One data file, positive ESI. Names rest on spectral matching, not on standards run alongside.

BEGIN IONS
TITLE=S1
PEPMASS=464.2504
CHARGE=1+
84.045 2
84.081 3
86.060 4 C4H8NO+
86.097 15 C5H12N+
110.071 2
120.081 100 C8H10N+
127.087 6 C6H11N2O+
129.103 3
132.102 4 C6H14NO2+
136.076 2
143.118 5 C7H15N2O+
155.082 2
165.103 37 C9H13N2O+
186.090 3
242.082 6 C14H12NO3+
259.108 13 C14H15N2O3+
276.135 27 C14H18N3O3+
299.171 4 C13H23N4O4+
333.156 4
429.214 3
447.225 2
464.251 3 C22H34N5O6+ (precursor)
END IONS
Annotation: C22H34N5O6+; most likely C22H33N5O6 as [M+H]+. No structure assigned. Likely class: Polypeptides. Confidence 0.99. Elutes at 2.1 min.

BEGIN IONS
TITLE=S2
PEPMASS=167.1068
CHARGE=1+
79.055 10 C6H7+ (C4H8O2 lost)
81.070 7 C6H9+ (C4H6O2 lost)
84.960 43
91.054 2
93.070 13 C7H9+ (C3H6O2 lost)
95.086 3
97.065 2
102.970 11
105.070 10 C8H9+ (C2H6O2 lost)
107.086 100 C8H11+ (C2H4O2 lost)
109.065 23 C7H9O+ (C3H6O lost)
120.981 6
121.101 32 C9H13+ (CH2O2 lost)
131.086 6 C10H11+ (2 H2O lost)
139.112 5 C9H15O+ (CO lost)
143.997 3
149.096 55 C10H13O+ (H2O lost)
167.107 34 C10H15O2+ (precursor)
END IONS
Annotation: Composition C10H15O2+; not identified further. Possibly formed in the source. Confidence 1.00. Elutes at 2.2 min.

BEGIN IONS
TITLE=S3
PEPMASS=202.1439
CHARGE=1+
95.086 2
105.070 2
107.086 27 C8H11+ (C2H9NO3 lost)
109.065 7 C7H9O+ (C3H11NO2 lost)
121.101 11 C9H13+ (CH7NO3 lost)
131.086 2
139.112 5 C9H15O+ (CH5NO2 lost)
149.096 32 C10H13O+ (2 H2O + NH3 lost)
167.107 100 C10H15O2+ (H2O + NH3 lost)
185.117 13 C10H17O3+ (NH3 lost)
END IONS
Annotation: C10H20NO3+; most likely C10H16O3 as [M+NH4]+. No structure assigned. Likely class: Lactones. Confidence 0.99. Elutes at 2.2 min.
Possible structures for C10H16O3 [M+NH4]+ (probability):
CC(=O)CCCCC1CCC(=O)O1 (in silico) 0.17
CC(=O)CCC1CC(=O)OC1(C)C 0.03
6,6-dimethyl-5-(2-oxopropyl)oxan-2-one, CC(=O)CC1CCC(=O)OC1(C)C 0.03
other 0.77

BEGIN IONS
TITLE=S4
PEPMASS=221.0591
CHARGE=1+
107.060 1
108.068 3
169.064 1
185.082 14 C10H9N4+ (HCl lost)
186.090 39 C10H10N4+•
221.059 100 C10H10ClN4+ (precursor)
END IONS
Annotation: C10H10ClN4+; most likely C10H9ClN4 as [M+H]+. No structure assigned. Confidence 0.98. Elutes at 2.3 min.
Possible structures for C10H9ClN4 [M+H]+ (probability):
4-N-(6-chloropyridazin-3-yl)benzene-1,4-diamine, Nc1ccc(Nc2ccc(Cl)nn2)cc1 0.23
4-N-(5-chloropyrimidin-2-yl)benzene-1,4-diamine, Nc1ccc(Nc2ncc(Cl)cn2)cc1 0.04
Nc1ccc(Nc2nccc(Cl)n2)cc1 (in silico) 0.03
other 0.70

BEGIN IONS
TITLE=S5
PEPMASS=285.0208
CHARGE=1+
92.050 4 C6H6N+ (*c1ccc(N)cc1)
108.045 36 C6H6NO+
110.060 3 C6H8NO+
130.017 3 C4H5ClN3+ (*Nc1ccc(Cl)nn1)
156.012 100 C6H6NO2S+ (*S(=O)(=O)c1ccc(N)cc1)
285.021 17 C10H10ClN4O2S+ (precursor)
END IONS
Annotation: [M+H]+, C10H9ClN4O2S, c1cc(S(=O)(=O)Nc2ccc(Cl)nn2)ccc1N, Sulfachloropyridazine [level 2]. Compound class: Benzene and substituted derivatives. Elutes at 2.3 min.

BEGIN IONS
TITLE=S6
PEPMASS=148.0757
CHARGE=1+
103.054 15 C8H7+ (CH3NO lost)
105.070 6 C8H9+ (HNCO lost)
106.065 3
131.049 100 C9H7O+ (NH3 lost)
148.076 57 C9H10NO+ (precursor)
END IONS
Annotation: Composition C9H10NO+; not identified further. Likely class: Cinnamic acids and derivatives. Confidence 1.00. Elutes at 2.4 min.

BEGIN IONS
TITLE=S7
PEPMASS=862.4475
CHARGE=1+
84.045 12 C4H6NO+
86.097 10 C5H12N+
101.071 14 C4H9N2O+
115.087 33 C5H11N2O+
120.081 83 C8H10N+
129.066 13 C5H9N2O2+
146.093 10 C5H12N3O2+
169.134 54 C9H17N2O+
197.129 63 C10H17N2O2+
198.124 17 C9H16N3O2+
217.134 75 C13H17N2O+
226.119 100 C10H16N3O3+
227.102 13
240.098 12 C10H14N3O4+
241.082 11 C10H13N2O5+
245.129 73 C14H17N2O2+
257.124 25
258.108 18 C10H16N3O5+
275.137 11
326.186 13 C19H24N3O2+
344.197 24 C19H26N3O3+
355.162 34
372.189 99
392.198 24
463.271 19
491.266 18
519.257 16 C24H35N6O7+
862.446 51 C43H60N9O10+ (precursor)
END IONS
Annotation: C43H60N9O10+; most likely C43H59N9O10 as [M+H]+. No structure assigned. Confidence 0.94. Elutes at 2.5 min.
Possible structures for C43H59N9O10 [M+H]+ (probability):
CC(C)C(N)C(=O)N1CCCC1C(=O)NC(Cc1ccccc1)C(=O)NC(Cc1ccccc1)C(=O)N1CCCC1C(=O)NC(CCC(N)=O)C(=O)NC(CCC(N)=O)C(=O)O (in silico) 0.21
other 0.79

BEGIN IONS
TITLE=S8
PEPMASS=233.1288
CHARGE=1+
113.071 18 C5H9N2O+
114.055 1
120.081 3 C8H10N+
159.104 1
162.092 1
172.112 1 C12H14N+ (CH3NO2 lost)
186.092 1
215.118 35 C13H15N2O+ (H2O lost)
233.129 100 C13H17N2O2+ (precursor)
END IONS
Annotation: C13H17N2O2+; most likely C13H16N2O2 as [M+H]+. No structure assigned. Confidence 0.73. Elutes at 2.6 min.

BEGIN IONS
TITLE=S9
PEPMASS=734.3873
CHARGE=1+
86.060 2
86.097 5 C5H12N+
98.060 2
120.081 46 C8H10N+
126.055 2
130.050 8 C5H8NO3+
147.077 38 C5H11N2O3+
169.134 29 C9H17N2O+
174.128 5 C12H16N+
197.129 36 C10H17N2O2+
217.134 43 C13H17N2O+
219.150 3
227.103 9 C10H15N2O4+
244.130 100 C10H18N3O4+
245.129 41 C14H17N2O2+
267.149 4 C17H19N2O+
271.181 4 C17H23N2O+
298.190 3
326.187 7 C19H24N3O2+
344.198 17 C19H26N3O3+
364.201 3
391.199 11 C19H27N4O5+
392.198 18 C23H26N3O3+
463.271 17
491.266 20
635.319 3
734.389 24 C38H52N7O8+ (precursor)
END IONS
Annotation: C38H52N7O8+; most likely C38H51N7O8 as [M+H]+. No structure assigned. Likely class: Carboxylic acids and derivatives. Confidence 0.95. Elutes at 2.6 min.
Possible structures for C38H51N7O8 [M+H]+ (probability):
CC(C)C(N)C(=O)N1CCCC1C(=O)NC(Cc1ccccc1)C(=O)NC(Cc1ccccc1)C(=O)N1CCCC1C(=O)NC(CCC(N)=O)C(=O)O (in silico) 0.21
other 0.79

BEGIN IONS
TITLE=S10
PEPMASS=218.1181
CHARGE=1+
88.076 14 C4H10NO+
91.054 2
103.054 5 C8H7+
106.087 5
107.049 7 C7H7O+
123.116 2
131.049 82 C9H7O+ (C4H9NO lost)
136.086 4
165.127 3
200.107 9 C13H14NO+ (H2O lost)
200.202 7
218.117 100 C13H16NO2+ (precursor)
END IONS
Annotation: C13H16NO2+; most likely C13H15NO2 as [M+H]+. No structure assigned. Confidence 0.73. Elutes at 2.6 min.
Possible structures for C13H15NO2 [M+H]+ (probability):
1-morpholin-4-yl-3-phenylprop-2-en-1-one, O=C(C=Cc1ccccc1)N1CCOCC1 0.45
other 0.55

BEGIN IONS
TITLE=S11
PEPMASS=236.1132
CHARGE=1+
86.060 2
88.112 19
89.115 11
113.060 2
120.081 61
121.084 77
133.101 3
159.066 100 C7H11O4+ (C2H7NO2 lost)
177.091 5
191.118 6
194.117 2
218.118 2
END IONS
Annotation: Composition C9H18NO6+; not identified further. Confidence 0.98. Elutes at 2.6 min.

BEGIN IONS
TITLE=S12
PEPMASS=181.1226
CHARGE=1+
79.054 11 C6H7+
81.070 16 C6H9+
93.070 28 C7H9+ (C4H8O2 lost)
95.049 4
95.086 16 C7H11+ (C4H6O2 lost)
97.065 6 C6H9O+ (C5H8O lost)
105.070 23 C8H9+ (C3H8O2 lost)
107.086 28 C8H11+ (C3H6O2 lost)
109.065 4
109.102 6 C8H13+ (C3H4O2 lost)
111.969 10
119.086 19 C9H11+ (C2H6O2 lost)
121.065 6 C8H9O+ (C3H8O lost)
121.101 100 C9H13+ (C2H4O2 lost)
122.097 4
123.081 32 C8H11O+ (C3H6O lost)
125.071 7
129.979 9
135.117 32 C10H15+ (CH2O2 lost)
136.113 7
138.079 8
139.087 48
145.101 29 C11H13+ (2 H2O lost)
152.095 4
153.128 4 C10H17O+ (CO lost)
153.140 9
157.975 4
163.112 69 C11H15O+ (H2O lost)
END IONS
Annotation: Composition C11H17O2+; not identified further. Likely class: Benzofurans. Possibly formed in the source. Confidence 1.00. Elutes at 2.6 min.

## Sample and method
Organism: Homo sapiens
MS platform: Q Exactive
Sample: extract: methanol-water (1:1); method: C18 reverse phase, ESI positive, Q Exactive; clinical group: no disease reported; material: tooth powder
Study: phase2 1000 teeth
Keywords: Teeth, Stains
Accession: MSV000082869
